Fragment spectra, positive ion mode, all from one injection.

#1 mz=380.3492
111.0436 79 C6H7O2+
270.3146 100 C18H40N+ loss of C6H6O2
380.3533 24 C24H46NO2+ (precursor)
Annotation: C24H46NO2+; most likely C24H45NO2 as [M+H]+. No structure assigned. Retention time: 39.6 min.
Ranked candidates for C24H45NO2 [M+H]+: CCCCCCCCCCCCCCCCCCNCc1ccc(CO)o1 (in silico), p=0.23 | something else, p=0.77

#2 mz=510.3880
104.1065 100 C5H14NO+
124.9994 4 C2H6O4P+
184.0728 22 C5H15NO4P+
510.3894 63 C26H57NO6P+ (precursor)
Annotation: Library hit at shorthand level: LPC O-18:0 | C26H56NO6P | [M+H]+. Retention time: 26.0 min.

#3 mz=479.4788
95.0849 53 C7H11+
97.1005 71 C7H13+
107.0854 4
109.1006 100 C8H13+
111.1163 76 C8H15+
121.1009 5 C9H13+
123.1163 75 C9H15+
125.1320 31 C9H17+
127.1112 15 C8H15O+
135.1160 6 C10H15+
137.1320 45 C10H17+
139.1477 7 C10H19+
140.1433 4
149.1320 13 C11H17+
151.1476 53 C11H19+
153.1640 3
163.1474 4 C12H19+
165.1631 20 C12H21+
177.1625 5 C13H21+
179.1787 13 C13H23+
191.1790 12 C14H23+
193.1947 10 C14H25+
207.2099 5 C15H27+
221.2272 3
233.2256 4
235.2415 3
389.3757 8
407.3854 3
Annotation: Formula only (level 4): ion C32H63O2+; adduct uncertain. Retention time: 47.8 min.

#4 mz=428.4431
102.0909 4 C5H12NO+
338.3772 2 C23H48N+ loss of C4H10O2
352.3927 33 C24H50N+ loss of C3H8O2
356.3875 14 C23H50NO+ loss of C4H8O
392.4241 2 C27H54N+ loss of 2 H2O
410.4344 3 C27H56NO+ loss of H2O
428.4446 100 C27H58NO2+ (precursor)
Annotation: The ion is C27H58NO2+. Retention time: 46.3 min.

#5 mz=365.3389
95.0850 47 C7H11+
97.1009 28 C7H13+
109.0642 17 C7H9O+
109.1007 88 C8H13+
111.1164 23 C8H15+
113.0593 100 C6H9O2+
121.1006 19 C9H13+
123.0799 42 C8H11O+
123.1164 89 C9H15+
127.0751 26 C7H11O2+
135.1163 15 C10H15+
137.0959 31 C9H13O+
137.1322 79 C10H17+
141.0905 23 C8H13O2+
149.1323 14 C11H17+
151.1113 35 C10H15O+
151.1478 59 C11H19+
155.1062 45 C9H15O2+
165.1272 22 C11H17O+
165.1631 25 C12H21+
169.1217 21 C10H17O2+ loss of C14H28
179.1425 25 C12H19O+ loss of C12H26O
179.1792 23 C13H23+ loss of C11H22O2
197.1525 14 C12H21O2+ loss of C12H24
207.1730 17 C14H23O+ loss of C10H22O
221.1886 14 C15H25O+ loss of C9H20O
319.3338 23 C23H43+ loss of CH2O2
347.3274 26
Annotation: The ion is C24H45O2+. Retention time: 36.2 min.

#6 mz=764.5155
91.0538 2
95.0850 4
109.1008 2
119.0852 3
121.1009 3
124.9995 2
131.0852 3
135.1164 3
184.0728 100 C5H15NO4P+
201.1632 2
255.2312 3
265.2520 3
328.2624 2
337.2726 2
339.2886 23 C21H39O3+
476.3135 2
623.5015 31 C41H67O4+ loss of C2H8NO4P
666.4587 3
Annotation: The ion is C43H75NO8P+. Retention time: 52.1 min.

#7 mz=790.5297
91.0538 10 C7H7+
93.0694 8 C7H9+
95.0851 15 C7H11+
97.1007 7 C7H13+
105.0695 6 C8H9+
107.0851 7 C8H11+
109.1008 11 C8H13+
117.0696 6 C9H9+
119.0852 8 C9H11+
121.1010 10 C9H13+
123.1166 4 C9H15+
131.0853 10 C10H11+
133.1009 6 C10H13+
135.1166 9 C10H15+
145.1010 6 C11H13+
149.1322 5 C11H17+
159.1165 5 C12H15+
184.0730 65 C5H15NO4P+
201.1633 4
247.2415 5 C18H31+
265.2520 15 C18H33O+
339.2889 12 C21H39O3+
354.2780 7 C24H36NO+
385.2728 5 C25H37O3+
605.5491 32 C39H73O4+ loss of C6H4NO4P
606.5516 6
649.5181 100 C43H69O4+ loss of C2H8NO4P
650.5226 18
Annotation: The ion is C45H77NO8P+. Likely class: Glycerophospholipids. Retention time: 53.3 min.

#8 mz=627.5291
91.0536 38 C7H7+
93.0693 92 C7H9+
95.0849 100 C7H11+
97.1006 39 C7H13+
105.0692 25 C8H9+
107.0849 65 C8H11+
109.1007 62 C8H13+
111.1163 13 C8H15+
117.0695 14 C9H9+
119.0850 29 C9H11+
121.1007 78 C9H13+
123.1164 20 C9H15+
131.0853 18 C10H11+
133.1004 15 C10H13+
135.1163 51 C10H15+
145.1006 13 C11H13+
147.1160 13 C11H15+
149.1319 23 C11H17+
163.1476 27 C12H19+
177.1629 8 C13H21+
247.2408 9 C18H31+
265.2523 9 C18H33O+
284.9449 8
315.0100 37
348.8721 44
366.8834 23
450.9763 43
627.5339 26 C41H71O4+ (precursor)
Annotation: C41H71O4+; most likely C41H72O5 as [M+H-H2O]+. No structure assigned. Likely class: Glycerolipids. Retention time: 47.9 min.

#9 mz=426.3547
95.0848 3 C7H11+
97.1005 3 C7H13+
109.1006 3 C8H13+
111.1161 1 C8H15+
121.1009 3 C9H13+
123.1160 1 C9H15+
135.1162 3 C10H15+
139.1112 1 C9H15O+
144.1013 10 C7H14NO2+
149.1318 2 C11H17+
153.1273 1 C10H17O+
157.0487 2 C7H9O4+
163.1477 2 C12H19+
167.1423 1 C11H19O+
181.1579 1 C12H21O+
227.1272 1 C12H19O4+ loss of C13H29N
241.1428 2 C13H21O4+ loss of C12H27N
247.2407 3 C18H31+ loss of C7H17NO4
255.1577 2 C14H23O4+ loss of C11H25N
265.2517 6 C18H33O+ loss of C7H15NO3
269.1735 2 C15H25O4+ loss of C10H23N
283.1893 3 C16H27O4+ loss of C9H21N
297.2049 3 C17H29O4+ loss of C8H19N
307.2621 2 C20H35O2+ loss of C5H13NO2
311.2198 2 C18H31O4+ loss of C7H17N
325.2368 1 C19H33O4+ loss of C6H15N
367.2828 10 C22H39O4+ loss of C3H9N
426.3563 100 C25H48NO4+ (precursor)
Annotation: The ion is C25H48NO4+. Retention time: 19.4 min.

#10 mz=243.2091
91.0536 1 C7H7+ loss of C11H20
93.0692 1 C7H9+ loss of C11H18
95.0850 2 C7H11+ loss of C11H16
105.0694 1 C8H9+ loss of C10H18
107.0851 1 C8H11+ loss of C10H16
109.1007 2 C8H13+ loss of C10H14
117.0697 1 C9H9+ loss of C9H18
119.0850 2 C9H11+ loss of C9H16
121.1008 2 C9H13+ loss of C9H14
123.1163 1 C9H15+ loss of C9H12
131.0851 5 C10H11+ loss of C8H16
133.1007 2 C10H13+ loss of C8H14
135.1163 2 C10H15+ loss of C8H12
145.1008 6 C11H13+ loss of C7H14
147.1164 3 C11H15+ loss of C7H12
149.1320 1 C11H17+ loss of C7H10
159.1164 6 C12H15+ loss of C6H12
161.1321 5 C12H17+ loss of C6H10
163.1475 1 C12H19+ loss of C6H8
173.0965 1
173.1319 10 C13H17+ loss of C5H10
175.1476 2 C13H19+ loss of C5H8
187.1108 1
187.1476 6 C14H19+ loss of C4H8
201.1270 1
201.1632 3 C15H21+ loss of C3H6
215.1790 2 C16H23+ loss of C2H4
243.2100 100 C18H27+ (precursor)
Annotation: The ion is C18H27+. Retention time: 11.9 min.
Ranked candidates for C18H28O [M+H-H2O]+: CCC=CCC=CCC=CC=CC(O)CC=CCC (in silico), p=0.04 | CCC=CCC=CC=CC(O)CC=CCC=CCC (in silico), p=0.03 | CCC=CCC=CCC=CCC=CC=CC(O)CC (in silico), p=0.03 | something else, p=0.90

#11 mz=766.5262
102.1277 5
111.9939 5
121.0642 34 C8H9O+
132.9933 5
133.0855 100 C6H13O3+
135.0791 14 C9H11O+
147.0796 24 C10H11O+
149.0952 15 C10H13O+
149.9881 4
156.1569 5
163.1112 14 C11H15O+
165.0908 20 C10H13O2+
177.1114 8 C8H17O4+
184.0734 7
190.8727 5
209.9696 5
216.9508 5
247.2047 96 C17H27O+
290.2651 6
291.2310 63 C19H31O2+
327.1744 6 C24H23O+
460.8217 4
496.3306 5
574.3228 4
615.5354 5
668.4705 24 C37H66NO9+ loss of C2H10O4
Annotation: The ion is C39H76NO13+. Likely class: Phenol ethers. Retention time: 15.1 min.

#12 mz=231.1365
107.0487 1 C7H7O+ loss of C8H12O
109.0280 7 C6H5O2+ loss of C9H14
109.0642 2 C7H9O+ loss of C8H10O
109.1008 4 C8H13+ loss of C7H6O2
121.0282 1 C7H5O2+ loss of C8H14
133.0644 3 C9H9O+ loss of C6H10O
133.1014 1
135.0801 8 C9H11O+ loss of C6H8O
147.0800 8 C10H11O+ loss of C5H8O
149.0594 4 C9H9O2+ loss of C6H10
149.0956 3 C10H13O+ loss of C5H6O
161.0957 9 C11H13O+ loss of C4H6O
161.1317 1 C12H17+ loss of C3H2O2
173.0951 1 C12H13O+ loss of C3H6O
175.0155 1
175.0753 2 C11H11O2+ loss of C4H8
175.1112 20 C12H15O+ loss of C3H4O
175.1461 1
185.1317 2 C14H17+ loss of CH2O2
187.1115 1
188.1193 1
189.0903 1 C12H13O2+ loss of C3H6
189.1269 10 C13H17O+ loss of C2H2O
203.0708 1
203.1062 8 C13H15O2+ loss of C2H4
203.1425 19 C14H19O+ loss of CO
213.1271 1 C15H17O+ loss of H2O
231.1373 100 C15H19O2+ (precursor)
Annotation: The ion is C15H19O2+. Retention time: 9.3 min.

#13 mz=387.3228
149.0593 3
173.0956 24 C12H13O+
177.0905 4 C11H13O2+
201.1268 100 C14H17O+ loss of C12H26O
219.1374 7 C14H19O2+ loss of C12H24
243.1738 3
387.3244 95 C26H43O2+ (precursor)
Annotation: Best ion formula, uncertain: C26H43O2+. Retention time: 40.8 min.

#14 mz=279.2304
95.0849 8 C7H11+ loss of C11H20O2
99.0797 2 C6H11O+ loss of C12H20O
107.0854 2 C8H11+ loss of C10H20O2
109.1007 8 C8H13+ loss of C10H18O2
113.0958 2 C7H13O+ loss of C11H18O
121.1006 3 C9H13+ loss of C9H18O2
123.1164 5 C9H15+ loss of C9H16O2
127.1111 4 C8H15O+ loss of C10H16O
133.1006 2 C10H13+ loss of C8H18O2
135.1164 3 C10H15+ loss of C8H16O2
137.0957 2 C9H13O+ loss of C9H18O
137.1323 3 C10H17+ loss of C8H14O2
147.1167 5 C11H15+ loss of C7H16O2
149.0230 8
149.1320 2 C11H17+ loss of C7H14O2
153.1268 2 C10H17O+ loss of C8H14O
161.1322 2 C12H17+ loss of C6H14O2
163.1478 2 C12H19+ loss of C6H12O2
165.1266 3 C11H17O+ loss of C7H14O
173.1320 2
181.1580 2 C12H21O+ loss of C6H10O
195.1376 2 C12H19O2+ loss of C6H12
233.2252 2 C17H29+ loss of CH2O2
243.2097 3 C18H27+ loss of 2 H2O
244.2133 3
261.2203 12 C18H29O+ loss of H2O
262.2238 6
279.2309 100 C18H31O2+ (precursor)
Annotation: The ion is C18H31O2+. Likely class: Fatty Acyls. Retention time: 12.5 min.

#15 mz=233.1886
107.0486 8 C7H7O+ loss of C9H18
135.0801 100 C9H11O+ loss of C7H14
149.0592 4
149.0956 28 C10H13O+ loss of C6H12
163.1112 87 C11H15O+ loss of C5H10
177.1269 17 C12H17O+ loss of C4H8
205.1217 3
233.1890 45 C16H25O+ (precursor)
Annotation: The ion is C16H25O+. Retention time: 15.0 min.

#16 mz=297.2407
95.0849 10 C7H11+
105.0329 7 C7H5O+ loss of C11H28O2
109.1006 32 C8H13+ loss of C10H20O3
111.0801 5 C7H11O+ loss of C11H22O2
111.1163 4 C8H15+ loss of C10H18O3
121.1007 9 C9H13+ loss of C9H20O3
123.1164 12 C9H15+ loss of C9H18O3
135.1163 8 C10H15+ loss of C8H18O3
137.0957 12 C9H13O+ loss of C9H20O2
137.1319 7 C10H17+ loss of C8H16O3
139.1113 9 C9H15O+ loss of C9H18O2
149.1320 23 C11H17+ loss of C7H16O3
151.1476 9 C11H19+ loss of C7H14O3
155.1062 6 C9H15O2+ loss of C9H18O
163.1476 5 C12H19+ loss of C6H14O3
165.1628 5 C12H21+ loss of C6H12O3
175.0748 18
203.1788 11 C15H23+ loss of C3H10O3
221.1893 5 C15H25O+ loss of C3H8O2
233.2259 18 C17H29+ loss of CH2O2 + H2O
243.2097 10 C18H27+ loss of 3 H2O
251.2360 5 C17H31O+ loss of CH2O2
261.2204 21 C18H29O+ loss of 2 H2O
262.2238 8
269.0793 10
279.2309 100 C18H31O2+ loss of H2O
280.2344 18
297.2373 7
Annotation: The ion is C18H33O3+. Retention time: 10.5 min.

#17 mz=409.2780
99.0914 2
123.0411 3
123.1162 2
140.1430 5 C9H18N+
155.1548 3
237.1087 3
277.1407 3
292.2009 100 C16H26N3O2+ loss of C5H11NO2
321.2004 3
335.1817 6
349.1955 6
351.2116 5
362.2381 6
392.2523 18 C21H34N3O4+ loss of NH3
Annotation: Best ion formula, uncertain: C21H37N4O4+. Retention time: 6.6 min.

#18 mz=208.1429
95.0489 1 C6H7O+ loss of C5H11N3
96.0514 1
107.0489 1
107.0595 2 C6H7N2+ loss of C5H11NO
107.0844 1
114.0915 1
121.0646 1 C8H9O+ loss of C3H9N3
123.0438 2
123.0796 1 C8H11O+ loss of C3H7N3
124.0866 4 C6H10N3+ loss of C5H8O
125.0705 30 C6H9N2O+ loss of C5H9N
134.0713 1
135.0800 2 C9H11O+ loss of C2H7N3
135.1154 1
136.0829 2
146.1164 1
149.0593 2
149.0959 2 C10H13O+ loss of CH5N3
150.0985 4
151.0752 2
152.0779 3
153.1261 1
161.0977 1
162.0988 4
166.0949 2
190.1318 2
191.1173 2 C11H15N2O+ loss of NH3
208.1435 100 C11H18N3O+ (precursor)
Annotation: The ion is C11H18N3O+. Retention time: 7.8 min.

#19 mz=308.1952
207.0755 100 C10H11N2O3+ loss of C6H15N
224.0985 48
225.0441 10
290.2267 16
291.2024 23
Annotation: C16H26N3O3+; most likely C16H25N3O3 as [M+H]+. No structure assigned. Retention time: 10.8 min.

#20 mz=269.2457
91.0536 20 C7H7+ loss of C10H26O2
95.0850 24 C7H11+ loss of C10H22O2
97.1005 19 C7H13+ loss of C10H20O2
107.0851 12 C8H11+ loss of C9H22O2
109.1007 100 C8H13+ loss of C9H20O2
111.1163 24 C8H15+ loss of C9H18O2
119.0852 15 C9H11+ loss of C8H22O2
121.1007 19 C9H13+ loss of C8H20O2
123.1164 88 C9H15+ loss of C8H18O2
125.0956 7 C8H13O+ loss of C9H20O
127.1113 34 C8H15O+ loss of C9H18O
128.9530 11
135.1164 23 C10H15+ loss of C7H18O2
137.1321 54 C10H17+ loss of C7H16O2
147.0800 38
149.0593 19
149.1320 42
151.1477 23 C11H19+ loss of C6H14O2
163.1476 37
165.1633 7 C12H21+ loss of C5H12O2
177.1633 21
191.1064 16
191.1789 51 C14H23+ loss of C3H10O2
193.1947 17 C14H25+ loss of C3H8O2
233.2256 36 C17H29+ loss of 2 H2O
251.1419 6
251.1992 14
269.2467 27 C17H33O2+ (precursor)
Annotation: The ion is C17H33O2+. Retention time: 13.0 min.

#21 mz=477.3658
148.9992 4
195.0951 4
307.3444 4
333.0441 3
351.2770 3
364.4363 4
376.9992 3
389.3649 3
390.0948 5
393.0756 6
401.3946 4
404.2586 3
405.3332 3
417.3356 13 C27H45O3+ loss of CH4N2O
418.1199 9
419.3020 17 C25H41NO4+•
420.3409 6
421.2459 9
431.3641 4
433.1757 5
435.3327 11 C26H45NO4+•
441.4483 6
442.4080 4
445.4844 4
459.3551 100 C28H47N2O3+ loss of H2O
460.3338 38
461.3588 5
466.6563 4
Annotation: The ion is C28H49N2O4+. Retention time: 39.2 min.

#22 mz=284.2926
81.0508 6
95.0915 8
97.0488 6
108.9565 6
110.9815 6
122.0180 3
123.0181 9
125.1576 2
137.1762 3
138.1677 3
142.1129 3
150.1771 2
151.2000 4
171.1693 2
223.0612 3
228.1456 3
229.2773 3
238.2247 2
239.2153 15
240.2778 6
248.2691 8
249.2575 22 C18H33+ loss of H2O + NH3
254.2323 29
256.3096 14
257.2835 3
266.2599 100
267.2355 43
268.0399 2
Annotation: The ion is C18H38NO+. Retention time: 20.3 min.

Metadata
Organism or sample type: Homo sapiens
MS platform: LTQ Orbitrap Velos
Preparation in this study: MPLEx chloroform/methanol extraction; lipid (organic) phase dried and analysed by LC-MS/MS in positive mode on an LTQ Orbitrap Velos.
Run details: material: Calu-3 2B4 cells; time: 18 hours; treatment: mock infection; method: lipidomics, positive mode
Data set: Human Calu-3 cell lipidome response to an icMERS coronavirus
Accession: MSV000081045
